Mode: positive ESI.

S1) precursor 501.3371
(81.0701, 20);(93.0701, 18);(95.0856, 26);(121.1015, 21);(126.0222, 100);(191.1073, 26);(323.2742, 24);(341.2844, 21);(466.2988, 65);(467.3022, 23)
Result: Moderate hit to Taurolithocholic acid, CC(CCC(=O)NCCS(=O)(=O)O)C1CCC2C3CCC4CC(O)CCC4(C)C3CCC12C; C26H45NO5S as [M+NH4]+. The formula is firmer than the structure. The spectrum does not separate it from (((7b)-7-hydroxy-24-oxocholan-24-yl)amino)ethanesulfonic acid (CC(CCC(=O)NCCS(=O)(=O)O)C1CCC2C3C(O)CC4CCCCC4(C)C3CCC12C). Observed at 4.6 min.
Peak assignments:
  m/z 341.2844 C24H37O+ (loss of C2H12N2O4S)
  m/z 323.2742 C24H35+ (loss of C2H14N2O5S)
  m/z 126.0222 C2H8NO3S+
  m/z 121.1015 C9H13+
  m/z 95.0856 C7H11+
  m/z 93.0701 C7H9+
  m/z 81.0701 C6H9+

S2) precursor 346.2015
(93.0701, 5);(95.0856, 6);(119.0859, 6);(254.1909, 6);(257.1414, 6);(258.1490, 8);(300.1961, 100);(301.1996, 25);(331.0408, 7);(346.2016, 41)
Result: Composition C20H28NO4+; not identified further. Observed at 4.0 min.
Peak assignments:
  m/z 346.2016 C20H28NO4+ precursor
  m/z 300.1961 C19H26NO2+ (loss of CH2O2)
  m/z 258.1490 C16H20NO2+ (loss of C4H8O2)
  m/z 254.1909 C18H24N+ (loss of C2H4O4)
  m/z 119.0859 C9H11+
  m/z 95.0856 C7H11+
  m/z 93.0701 C7H9+

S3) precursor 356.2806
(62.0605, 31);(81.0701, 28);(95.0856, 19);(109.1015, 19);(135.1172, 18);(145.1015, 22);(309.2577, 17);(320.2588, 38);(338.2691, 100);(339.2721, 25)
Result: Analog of rosiptor (C=C1CCC2C(CN)C(C3(C)CCC(O)CC3CO)CCC12C); mass difference +34.0055, +H2O2. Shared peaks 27, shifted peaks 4. That gives C20H37NO4 ([M+H]+). The scaffold is a hypothesis. Observed at 4.7 min.
Peak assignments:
  m/z 338.2691 C20H36NO3+ (loss of H2O)
  m/z 320.2588 C20H34NO2+ (loss of 2 H2O)
  m/z 145.1015 C11H13+
  m/z 135.1172 C10H15+
  m/z 109.1015 C8H13+
  m/z 95.0856 C7H11+
  m/z 81.0701 C6H9+

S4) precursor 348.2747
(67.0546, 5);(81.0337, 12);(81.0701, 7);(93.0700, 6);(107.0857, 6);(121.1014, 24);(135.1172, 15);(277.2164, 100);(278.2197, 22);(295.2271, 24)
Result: Ion C18H38NO5+, likely [M+NH4]+ of C18H34O5; structure open. Observed at 4.4 min.
Peak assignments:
  m/z 295.2271 C18H31O3+ (loss of 2 H2O + NH3)
  m/z 277.2164 C18H29O2+ (loss of H9NO3)
  m/z 135.1172 C10H15+
  m/z 121.1014 C9H13+
  m/z 107.0857 C8H11+
  m/z 93.0700 C7H9+
  m/z 81.0701 C6H9+
  m/z 81.0337 C5H5O+
  m/z 67.0546 C5H7+

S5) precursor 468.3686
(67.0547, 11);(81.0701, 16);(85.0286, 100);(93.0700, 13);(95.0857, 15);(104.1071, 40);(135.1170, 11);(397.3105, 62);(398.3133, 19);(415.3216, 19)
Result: [M+H]+ of CAR 20:2;O, C27H49NO5 (rule-based lipid annotation). Observed at 5.1 min.
Peak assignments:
  m/z 415.3216 C27H43O3+ (loss of 2 H2O + NH3)
  m/z 397.3105 C27H41O2+ (loss of H9NO3)
  m/z 135.1170 C10H15+
  m/z 104.1071 C5H14NO+
  m/z 95.0857 C7H11+
  m/z 93.0700 C7H9+
  m/z 85.0286 C4H5O2+
  m/z 81.0701 C6H9+
  m/z 67.0547 C5H7+

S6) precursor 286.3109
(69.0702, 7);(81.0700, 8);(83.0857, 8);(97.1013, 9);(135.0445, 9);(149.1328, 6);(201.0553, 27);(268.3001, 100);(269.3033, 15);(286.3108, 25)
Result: Ion C18H40NO+, likely [M+H]+ of C18H39NO; structure open. Observed at 5.1 min.
Peak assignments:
  m/z 286.3108 C18H40NO+ precursor
  m/z 268.3001 C18H38N+ (loss of H2O)
  m/z 97.1013 C7H13+ (loss of C11H27NO)
  m/z 83.0857 C6H11+
  m/z 81.0700 C6H9+
  m/z 69.0702 C5H9+

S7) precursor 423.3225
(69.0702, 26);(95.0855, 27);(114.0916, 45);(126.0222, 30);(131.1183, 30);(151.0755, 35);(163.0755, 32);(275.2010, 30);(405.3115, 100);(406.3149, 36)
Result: Composition C24H43N2O4+; not identified further. Observed at 4.8 min.
Peak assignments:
  m/z 405.3115 C24H41N2O3+ (loss of H2O)
  m/z 275.2010 C18H27O2+ (loss of C6H16N2O2)
  m/z 163.0755 C10H11O2+
  m/z 151.0755 C9H11O2+
  m/z 131.1183 C6H15N2O+
  m/z 114.0916 C6H12NO+
  m/z 95.0855 C7H11+
  m/z 69.0702 C5H9+

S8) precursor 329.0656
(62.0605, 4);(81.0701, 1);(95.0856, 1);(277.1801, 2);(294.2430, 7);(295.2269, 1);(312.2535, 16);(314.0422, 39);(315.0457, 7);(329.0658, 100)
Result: Composition C17H13O7+; not identified further. Observed at 4.4 min.
Peak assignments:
  m/z 329.0658 C17H13O7+ precursor
  m/z 314.0422 C16H10O7+•

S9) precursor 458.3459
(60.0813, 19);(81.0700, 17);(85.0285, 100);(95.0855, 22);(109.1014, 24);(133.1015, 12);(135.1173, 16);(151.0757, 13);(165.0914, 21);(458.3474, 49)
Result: [M+H]+ of CAR 18:1;O2, C25H47NO6 (rule-based lipid annotation). Observed at 4.5 min.
Peak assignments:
  m/z 458.3474 C25H48NO6+ precursor
  m/z 165.0914 C10H13O2+
  m/z 151.0757 C9H11O2+
  m/z 135.1173 C10H15+
  m/z 133.1015 C10H13+
  m/z 109.1014 C8H13+
  m/z 95.0855 C7H11+
  m/z 85.0285 C4H5O2+
  m/z 81.0700 C6H9+
  m/z 60.0813 C3H10N+

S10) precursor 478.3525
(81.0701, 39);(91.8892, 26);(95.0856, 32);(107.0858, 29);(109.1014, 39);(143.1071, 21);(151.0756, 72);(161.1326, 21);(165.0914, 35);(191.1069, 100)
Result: Ion C28H48NO5+, likely [M+NH4]+ of C28H44O5; structure open. Observed at 4.7 min.
Peak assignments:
  m/z 191.1069 C12H15O2+
  m/z 165.0914 C10H13O2+
  m/z 161.1326 C12H17+
  m/z 151.0756 C9H11O2+
  m/z 143.1071 C8H15O2+
  m/z 109.1014 C8H13+
  m/z 107.0858 C8H11+
  m/z 95.0856 C7H11+
  m/z 81.0701 C6H9+

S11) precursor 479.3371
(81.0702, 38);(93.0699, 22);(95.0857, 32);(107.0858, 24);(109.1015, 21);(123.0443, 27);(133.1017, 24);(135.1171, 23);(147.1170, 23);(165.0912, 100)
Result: Formula only (level 4): ion C28H47O6+; adduct uncertain. Observed at 4.9 min.
Peak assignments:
  m/z 165.0912 C10H13O2+
  m/z 147.1170 C11H15+
  m/z 135.1171 C10H15+
  m/z 133.1017 C10H13+
  m/z 123.0443 C7H7O2+
  m/z 109.1015 C8H13+
  m/z 107.0858 C8H11+
  m/z 95.0857 C7H11+
  m/z 93.0699 C7H9+
  m/z 81.0702 C6H9+

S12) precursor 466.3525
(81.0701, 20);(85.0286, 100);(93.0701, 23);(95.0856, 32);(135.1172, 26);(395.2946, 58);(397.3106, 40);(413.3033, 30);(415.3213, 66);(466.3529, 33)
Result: [M+H]+ of CAR 20:3;O, C27H47NO5 (rule-based lipid annotation). Observed at 4.9 min.
Peak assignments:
  m/z 466.3529 C27H48NO5+ precursor
  m/z 395.2946 C27H39O2+ (loss of H9NO3)
  m/z 135.1172 C10H15+
  m/z 95.0856 C7H11+
  m/z 93.0701 C7H9+
  m/z 85.0286 C4H5O2+
  m/z 81.0701 C6H9+

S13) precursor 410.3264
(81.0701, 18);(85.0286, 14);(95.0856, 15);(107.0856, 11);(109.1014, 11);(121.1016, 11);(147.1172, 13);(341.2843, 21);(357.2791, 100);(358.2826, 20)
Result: Tentative: ChenoDeoxyCholic acid (C24H40O4, [M+NH4]+), CC(CCC(=O)O)C1CCC2C3C(O)CC4CC(O)CCC4(C)C3CCC12C, or a close isomer. The isomer Deoxycholic acid (CC(CCC(=O)O)C1CCC2C3CCC4CC(O)CCC4(C)C3CC(O)C12C) fits about as well. Observed at 4.3 min.
Peak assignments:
  m/z 357.2791 C24H37O2+ (loss of 2 H2O + NH3)
  m/z 147.1172 C11H15+
  m/z 121.1016 C9H13+
  m/z 109.1014 C8H13+
  m/z 107.0856 C8H11+
  m/z 95.0856 C7H11+
  m/z 81.0701 C6H9+

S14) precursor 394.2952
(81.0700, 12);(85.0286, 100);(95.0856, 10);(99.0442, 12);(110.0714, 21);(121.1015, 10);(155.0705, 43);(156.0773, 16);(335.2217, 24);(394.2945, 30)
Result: Lipid: CAR 16:3 (C23H39NO4, [M+H]+). Observed at 4.9 min.
Peak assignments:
  m/z 394.2945 C23H40NO4+ precursor
  m/z 335.2217 C20H31O4+ (loss of C3H9N)
  m/z 155.0705 C8H11O3+
  m/z 121.1015 C9H13+
  m/z 99.0442 C5H7O2+
  m/z 95.0856 C7H11+
  m/z 85.0286 C4H5O2+
  m/z 81.0700 C6H9+

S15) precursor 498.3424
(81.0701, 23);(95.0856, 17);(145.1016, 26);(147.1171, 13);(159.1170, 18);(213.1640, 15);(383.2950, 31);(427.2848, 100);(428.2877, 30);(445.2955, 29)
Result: Ion C27H48NO7+, likely [M+NH4]+ of C27H44O7; structure open. Observed at 4.3 min.
Peak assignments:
  m/z 445.2955 C27H41O5+ (loss of 2 H2O + NH3)
  m/z 427.2848 C27H39O4+ (loss of H9NO3)
  m/z 383.2950 C26H39O2+ (loss of CH9NO5)
  m/z 213.1640 C16H21+
  m/z 159.1170 C12H15+
  m/z 147.1171 C11H15+
  m/z 145.1016 C11H13+
  m/z 95.0856 C7H11+
  m/z 81.0701 C6H9+
Ranked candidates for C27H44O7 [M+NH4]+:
  0.13 CC(CCCC(C(=O)O)C(=O)O)C1CCC2C3C(O)CC4CC(O)CCC4(C)C3CC(O)C12C (in silico)
  0.87 something else

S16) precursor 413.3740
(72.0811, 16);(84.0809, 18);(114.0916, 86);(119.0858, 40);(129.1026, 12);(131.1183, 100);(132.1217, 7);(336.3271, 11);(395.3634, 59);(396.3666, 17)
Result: Ion C24H49N2O3+, likely [M+H]+ of C24H48N2O3; structure open. Observed at 5.2 min.
Peak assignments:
  m/z 395.3634 C24H47N2O2+ (loss of H2O)
  m/z 336.3271 C22H42NO+ (loss of C2H7NO2)
  m/z 131.1183 C6H15N2O+
  m/z 129.1026 C6H13N2O+
  m/z 119.0858 C9H11+
  m/z 114.0916 C6H12NO+
  m/z 84.0809 C5H10N+
  m/z 72.0811 C4H10N+
Ranked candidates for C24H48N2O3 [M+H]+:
  0.17 CCCCCCC(O)CCCCCCCCCCC(=O)NCCCCNC(C)=O (in silico)
  0.83 something else

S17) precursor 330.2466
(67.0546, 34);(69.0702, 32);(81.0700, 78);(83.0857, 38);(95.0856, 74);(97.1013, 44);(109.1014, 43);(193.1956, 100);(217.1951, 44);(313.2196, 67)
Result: Formula only (level 4): C18H35NO2S, [M+H]+. Observed at 4.7 min.
Peak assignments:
  m/z 313.2196 C18H33O2S+ (loss of NH3)
  m/z 217.1951 C16H25+ (loss of C2H11NO2S)
  m/z 193.1956 C14H25+ (loss of C4H11NO2S)
  m/z 109.1014 C8H13+
  m/z 97.1013 C7H13+
  m/z 95.0856 C7H11+
  m/z 83.0857 C6H11+
  m/z 81.0700 C6H9+
  m/z 69.0702 C5H9+
  m/z 67.0546 C5H7+

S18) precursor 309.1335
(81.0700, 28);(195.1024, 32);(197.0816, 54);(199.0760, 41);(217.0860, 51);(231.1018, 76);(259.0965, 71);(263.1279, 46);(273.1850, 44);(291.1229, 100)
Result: Composition C16H21O6+; not identified further. Observed at 4.0 min.
Peak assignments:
  m/z 291.1229 C16H19O5+ (loss of H2O)
  m/z 263.1279 C15H19O4+ (loss of CH2O2)
  m/z 259.0965 C15H15O4+ (loss of CH6O2)
  m/z 231.1018 C14H15O3+ (loss of C2H6O3)
  m/z 217.0860 C13H13O3+ (loss of C3H8O3)
  m/z 199.0760 C13H11O2+ (loss of C3H10O4)
  m/z 197.0816 C10H13O4+ (loss of C6H8O2)
  m/z 195.1024 C11H15O3+ (loss of C5H6O3)
  m/z 81.0700 C6H9+

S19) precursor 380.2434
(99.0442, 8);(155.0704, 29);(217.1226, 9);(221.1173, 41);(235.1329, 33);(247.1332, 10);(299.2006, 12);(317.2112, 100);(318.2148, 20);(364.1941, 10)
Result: Ion C21H34NO5+, likely [M+NH4]+ of C21H30O5; structure open. Class: Prenol lipids. Observed at 4.8 min.
Peak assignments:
  m/z 317.2112 C20H29O3+ (loss of CH5NO2)
  m/z 299.2006 C20H27O2+ (loss of CH7NO3)
  m/z 247.1332 C15H19O3+ (loss of C6H15NO2)
  m/z 235.1329 C14H19O3+ (loss of C7H15NO2)
  m/z 221.1173 C13H17O3+ (loss of C8H17NO2)
  m/z 217.1226 C14H17O2+ (loss of C7H17NO3)
  m/z 155.0704 C8H11O3+
  m/z 99.0442 C5H7O2+

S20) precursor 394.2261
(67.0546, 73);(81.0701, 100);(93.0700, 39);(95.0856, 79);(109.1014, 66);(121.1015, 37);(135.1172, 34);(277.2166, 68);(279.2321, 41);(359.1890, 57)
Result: Ion C18H36NO6S+, likely [M+NH4]+ of C18H32O6S; structure open. Observed at 4.0 min.
Peak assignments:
  m/z 359.1890 C18H31O5S+ (loss of H2O + NH3)
  m/z 135.1172 C10H15+
  m/z 121.1015 C9H13+
  m/z 109.1014 C8H13+
  m/z 95.0856 C7H11+
  m/z 93.0700 C7H9+
  m/z 81.0701 C6H9+
  m/z 67.0546 C5H7+

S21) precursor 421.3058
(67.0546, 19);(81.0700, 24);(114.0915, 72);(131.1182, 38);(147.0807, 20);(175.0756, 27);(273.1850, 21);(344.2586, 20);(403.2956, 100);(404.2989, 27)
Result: Ion C24H41N2O4+, likely [M+H]+ of C24H40N2O4; structure open. Observed at 4.5 min.
Peak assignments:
  m/z 403.2956 C24H39N2O3+ (loss of H2O)
  m/z 344.2586 C22H34NO2+ (loss of C2H7NO2)
  m/z 273.1850 C18H25O2+ (loss of C6H16N2O2)
  m/z 175.0756 C11H11O2+
  m/z 147.0807 C10H11O+
  m/z 131.1182 C6H15N2O+
  m/z 114.0915 C6H12NO+
  m/z 81.0700 C6H9+
  m/z 67.0546 C5H7+

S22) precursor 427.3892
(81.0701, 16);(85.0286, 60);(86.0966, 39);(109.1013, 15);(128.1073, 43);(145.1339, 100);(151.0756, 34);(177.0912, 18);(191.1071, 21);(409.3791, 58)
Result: Tentative composition C25H51N2O3+. Observed at 5.4 min.
Peak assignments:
  m/z 409.3791 C25H49N2O2+ (loss of H2O)
  m/z 191.1071 C12H15O2+
  m/z 177.0912 C11H13O2+
  m/z 151.0756 C9H11O2+
  m/z 145.1339 C7H17N2O+
  m/z 128.1073 C7H14NO+
  m/z 109.1013 C8H13+
  m/z 86.0966 C5H12N+
  m/z 85.0286 C4H5O2+
  m/z 81.0701 C6H9+

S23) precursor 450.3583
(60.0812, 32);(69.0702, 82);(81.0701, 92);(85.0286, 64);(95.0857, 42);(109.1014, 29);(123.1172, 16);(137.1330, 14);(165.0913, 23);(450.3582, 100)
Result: Composition C27H48NO4+; not identified further. Observed at 5.2 min.
Peak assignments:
  m/z 450.3582 C27H48NO4+ precursor
  m/z 165.0913 C10H13O2+
  m/z 137.1330 C10H17+
  m/z 123.1172 C9H15+
  m/z 109.1014 C8H13+
  m/z 95.0857 C7H11+
  m/z 85.0286 C4H5O2+
  m/z 81.0701 C6H9+
  m/z 69.0702 C5H9+
  m/z 60.0812 C3H10N+

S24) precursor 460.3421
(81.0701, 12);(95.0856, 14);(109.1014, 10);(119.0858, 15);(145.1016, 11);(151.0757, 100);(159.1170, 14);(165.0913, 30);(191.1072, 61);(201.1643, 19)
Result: Composition C28H46NO4+; not identified further. Observed at 5.4 min.
Peak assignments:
  m/z 201.1643 C15H21+
  m/z 191.1072 C12H15O2+
  m/z 165.0913 C10H13O2+
  m/z 159.1170 C12H15+
  m/z 151.0757 C9H11O2+
  m/z 145.1016 C11H13+
  m/z 119.0858 C9H11+
  m/z 109.1014 C8H13+
  m/z 95.0856 C7H11+
  m/z 81.0701 C6H9+

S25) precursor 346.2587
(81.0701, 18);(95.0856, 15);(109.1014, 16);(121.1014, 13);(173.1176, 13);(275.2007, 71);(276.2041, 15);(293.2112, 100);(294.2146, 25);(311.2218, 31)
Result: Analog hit: alprostadil | CCCCCC(O)C=CC1C(O)CC(=O)C1CCCCCCC(=O)O | [M+NH4]+ | delta -26.0157 | -C2H2. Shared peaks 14, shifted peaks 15. Formula C18H32O5, [M+NH4]+. The scaffold is a hypothesis. Observed at 4.5 min.
Peak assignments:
  m/z 311.2218 C18H31O4+ (loss of H2O + NH3)
  m/z 293.2112 C18H29O3+ (loss of 2 H2O + NH3)
  m/z 275.2007 C18H27O2+ (loss of H9NO3)
  m/z 121.1014 C9H13+
  m/z 109.1014 C8H13+
  m/z 95.0856 C7H11+
  m/z 81.0701 C6H9+

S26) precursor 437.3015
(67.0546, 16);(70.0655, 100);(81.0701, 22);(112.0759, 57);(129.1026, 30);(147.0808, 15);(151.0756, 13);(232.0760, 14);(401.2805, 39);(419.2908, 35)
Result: Tentative composition C24H41N2O5+. Observed at 4.3 min.
Peak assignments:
  m/z 419.2908 C24H39N2O4+ (loss of H2O)
  m/z 401.2805 C24H37N2O3+ (loss of 2 H2O)
  m/z 151.0756 C9H11O2+
  m/z 147.0808 C10H11O+
  m/z 129.1026 C6H13N2O+
  m/z 112.0759 C6H10NO+
  m/z 81.0701 C6H9+
  m/z 70.0655 C4H8N+
  m/z 67.0546 C5H7+

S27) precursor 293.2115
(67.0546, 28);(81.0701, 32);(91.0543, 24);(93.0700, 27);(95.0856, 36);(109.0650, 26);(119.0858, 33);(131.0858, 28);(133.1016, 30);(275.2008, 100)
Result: Composition C18H29O3+; not identified further. Observed at 4.1 min.
Peak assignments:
  m/z 275.2008 C18H27O2+ (loss of H2O)
  m/z 133.1016 C10H13+ (loss of C8H16O3)
  m/z 131.0858 C10H11+ (loss of C8H18O3)
  m/z 119.0858 C9H11+ (loss of C9H18O3)
  m/z 109.0650 C7H9O+ (loss of C11H20O2)
  m/z 95.0856 C7H11+ (loss of C11H18O3)
  m/z 93.0700 C7H9+
  m/z 91.0543 C7H7+
  m/z 81.0701 C6H9+
  m/z 67.0546 C5H7+

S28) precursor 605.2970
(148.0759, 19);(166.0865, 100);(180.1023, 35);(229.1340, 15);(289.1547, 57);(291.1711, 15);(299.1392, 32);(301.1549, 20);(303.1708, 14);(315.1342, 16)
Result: Composition C33H41N4O7+; not identified further. Observed at 4.1 min.
Peak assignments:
  m/z 315.1342 C17H19N2O4+
  m/z 303.1708 C17H23N2O3+
  m/z 301.1549 C17H21N2O3+
  m/z 299.1392 C17H19N2O3+
  m/z 291.1711 C16H23N2O3+
  m/z 289.1547 C16H21N2O3+
  m/z 229.1340 C14H17N2O+
  m/z 180.1023 C10H14NO2+
  m/z 166.0865 C9H12NO2+
  m/z 148.0759 C9H10NO+

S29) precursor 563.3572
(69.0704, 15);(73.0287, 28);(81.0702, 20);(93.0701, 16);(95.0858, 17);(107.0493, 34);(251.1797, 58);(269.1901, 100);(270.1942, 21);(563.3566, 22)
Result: Ion C32H51O8+, likely [M+H]+ of C32H50O8; structure open. Class: Steroids and steroid derivatives. Observed at 4.9 min.
Peak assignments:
  m/z 563.3566 C32H51O8+ precursor
  m/z 269.1901 C19H25O+
  m/z 251.1797 C19H23+
  m/z 107.0493 C7H7O+
  m/z 95.0858 C7H11+
  m/z 93.0701 C7H9+
  m/z 81.0702 C6H9+
  m/z 73.0287 C3H5O2+
  m/z 69.0704 C5H9+
Ranked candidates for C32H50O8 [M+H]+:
  0.07 CC1CCC2(OC1)OC1CC3C4CC=C5CC(O)CC(OC6OCC(O)C(O)C6O)C5(C)C4CCC3(C)C1C2C (in silico)
  0.03 CC1CCC2(OC1)OC1CC3C4CC=C5CC(OC6OCC(O)C(O)C6O)CC(O)C5(C)C4CCC3(C)C1C2C (in silico)
  0.90 something else

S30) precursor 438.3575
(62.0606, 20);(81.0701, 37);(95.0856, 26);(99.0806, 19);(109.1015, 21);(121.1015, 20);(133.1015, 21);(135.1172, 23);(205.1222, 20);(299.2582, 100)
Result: Tentative composition C26H48NO4+. Observed at 4.9 min.
Peak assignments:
  m/z 299.2582 C18H35O3+ (loss of C8H13NO)
  m/z 205.1222 C13H17O2+
  m/z 135.1172 C10H15+
  m/z 133.1015 C10H13+
  m/z 121.1015 C9H13+
  m/z 109.1015 C8H13+
  m/z 99.0806 C6H11O+
  m/z 95.0856 C7H11+
  m/z 81.0701 C6H9+
  m/z 62.0606 C2H8NO+

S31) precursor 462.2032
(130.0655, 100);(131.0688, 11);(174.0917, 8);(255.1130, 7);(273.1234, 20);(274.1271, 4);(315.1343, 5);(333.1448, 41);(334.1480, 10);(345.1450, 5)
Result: Composition C26H28N3O5+; not identified further. Observed at 4.0 min.
Peak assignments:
  m/z 345.1450 C18H21N2O5+ (loss of C8H7N)
  m/z 333.1448 C17H21N2O5+ (loss of C9H7N)
  m/z 315.1343 C17H19N2O4+ (loss of C9H9NO)
  m/z 273.1234 C15H17N2O3+ (loss of C11H11NO2)
  m/z 255.1130 C15H15N2O2+
  m/z 174.0917 C11H12NO+
  m/z 130.0655 C9H8N+

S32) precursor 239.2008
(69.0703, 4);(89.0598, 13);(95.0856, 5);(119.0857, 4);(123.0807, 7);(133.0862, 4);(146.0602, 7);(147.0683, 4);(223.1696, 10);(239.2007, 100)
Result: Composition C15H27O2+; not identified further. Observed at 5.1 min.
Peak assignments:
  m/z 239.2007 C15H27O2+ precursor
  m/z 223.1696 C14H23O2+ (loss of CH4)
  m/z 123.0807 C8H11O+ (loss of C7H16O)
  m/z 119.0857 C9H11+ (loss of C6H16O2)
  m/z 95.0856 C7H11+ (loss of C8H16O2)
  m/z 69.0703 C5H9+ (loss of C10H18O2)

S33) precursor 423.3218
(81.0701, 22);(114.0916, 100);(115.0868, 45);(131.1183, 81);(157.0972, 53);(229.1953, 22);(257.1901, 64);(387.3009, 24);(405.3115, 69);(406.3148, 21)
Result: Ion C24H43N2O4+, likely [M+H]+ of C24H42N2O4; structure open. Observed at 4.2 min.
Peak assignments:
  m/z 405.3115 C24H41N2O3+ (loss of H2O)
  m/z 387.3009 C24H39N2O2+ (loss of 2 H2O)
  m/z 229.1953 C17H25+ (loss of C7H18N2O4)
  m/z 157.0972 C7H13N2O2+
  m/z 131.1183 C6H15N2O+
  m/z 115.0868 C5H11N2O+
  m/z 114.0916 C6H12NO+
  m/z 81.0701 C6H9+

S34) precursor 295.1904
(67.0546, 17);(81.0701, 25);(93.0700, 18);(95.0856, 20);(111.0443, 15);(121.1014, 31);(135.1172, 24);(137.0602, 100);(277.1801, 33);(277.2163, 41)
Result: Composition C17H27O4+; not identified further. May be an in-source fragment. Observed at 4.4 min.
Peak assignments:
  m/z 277.1801 C17H25O3+ (loss of H2O)
  m/z 137.0602 C8H9O2+ (loss of C9H18O2)
  m/z 135.1172 C10H15+ (loss of C7H12O4)
  m/z 121.1014 C9H13+ (loss of C8H14O4)
  m/z 111.0443 C6H7O2+ (loss of C11H20O2)
  m/z 95.0856 C7H11+
  m/z 93.0700 C7H9+
  m/z 81.0701 C6H9+
  m/z 67.0546 C5H7+

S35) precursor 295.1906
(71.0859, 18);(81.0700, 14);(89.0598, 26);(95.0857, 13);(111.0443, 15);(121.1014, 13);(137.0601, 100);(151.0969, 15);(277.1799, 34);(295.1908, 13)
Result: Composition C17H27O4+; not identified further. Observed at 5.0 min.
Peak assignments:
  m/z 295.1908 C17H27O4+ precursor
  m/z 277.1799 C17H25O3+ (loss of H2O)
  m/z 151.0969 C6H15O4+ (loss of C11H12)
  m/z 137.0601 C8H9O2+ (loss of C9H18O2)
  m/z 121.1014 C9H13+ (loss of C8H14O4)
  m/z 111.0443 C6H7O2+ (loss of C11H20O2)
  m/z 95.0857 C7H11+
  m/z 81.0700 C6H9+
  m/z 71.0859 C5H11+

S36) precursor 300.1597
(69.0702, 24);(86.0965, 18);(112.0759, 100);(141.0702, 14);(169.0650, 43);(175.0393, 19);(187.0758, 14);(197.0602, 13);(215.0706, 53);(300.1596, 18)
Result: Ion C18H22NO3+, likely [M+H]+ of C18H21NO3; structure open. Observed at 4.2 min.
Peak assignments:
  m/z 300.1596 C18H22NO3+ precursor
  m/z 215.0706 C13H11O3+ (loss of C5H11N)
  m/z 197.0602 C13H9O2+ (loss of C5H13NO)
  m/z 187.0758 C12H11O2+ (loss of C6H11NO)
  m/z 175.0393 C10H7O3+ (loss of C8H15N)
  m/z 169.0650 C12H9O+ (loss of C6H13NO2)
  m/z 141.0702 C11H9+ (loss of C7H13NO3)
  m/z 112.0759 C6H10NO+ (loss of C12H12O2)
  m/z 86.0965 C5H12N+
  m/z 69.0702 C5H9+
Ranked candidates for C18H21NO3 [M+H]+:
  0.45 O=C(C=CC=CC=Cc1ccc(O)c(O)c1)N1CCCCC1
  0.09 O=C(CC=CC=Cc1ccc2c(c1)OCO2)N1CCCCC1
  0.46 something else

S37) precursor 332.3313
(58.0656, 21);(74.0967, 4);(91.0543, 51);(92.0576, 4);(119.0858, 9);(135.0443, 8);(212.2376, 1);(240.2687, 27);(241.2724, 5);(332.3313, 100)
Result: Composition C23H42N+; not identified further. Observed at 5.4 min.
Peak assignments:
  m/z 332.3313 C23H42N+ precursor
  m/z 240.2687 C16H34N+ (loss of C7H8)
  m/z 119.0858 C9H11+
  m/z 91.0543 C7H7+
  m/z 74.0967 C4H12N+
  m/z 58.0656 C3H8N+

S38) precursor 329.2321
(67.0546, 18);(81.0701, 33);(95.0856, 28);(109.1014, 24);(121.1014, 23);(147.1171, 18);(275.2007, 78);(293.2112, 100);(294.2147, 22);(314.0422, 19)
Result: Composition C18H33O5+; not identified further. Observed at 4.5 min.
Peak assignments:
  m/z 293.2112 C18H29O3+ (loss of 2 H2O)
  m/z 275.2007 C18H27O2+ (loss of 3 H2O)
  m/z 147.1171 C11H15+ (loss of C7H18O5)
  m/z 121.1014 C9H13+
  m/z 109.1014 C8H13+
  m/z 95.0856 C7H11+
  m/z 81.0701 C6H9+
  m/z 67.0546 C5H7+

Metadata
Species: Homo sapiens
Instrument: Q Exactive
Preparation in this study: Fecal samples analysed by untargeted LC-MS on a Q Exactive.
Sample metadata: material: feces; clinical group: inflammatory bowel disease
Dataset: IBD Stool Samples Metabolomics
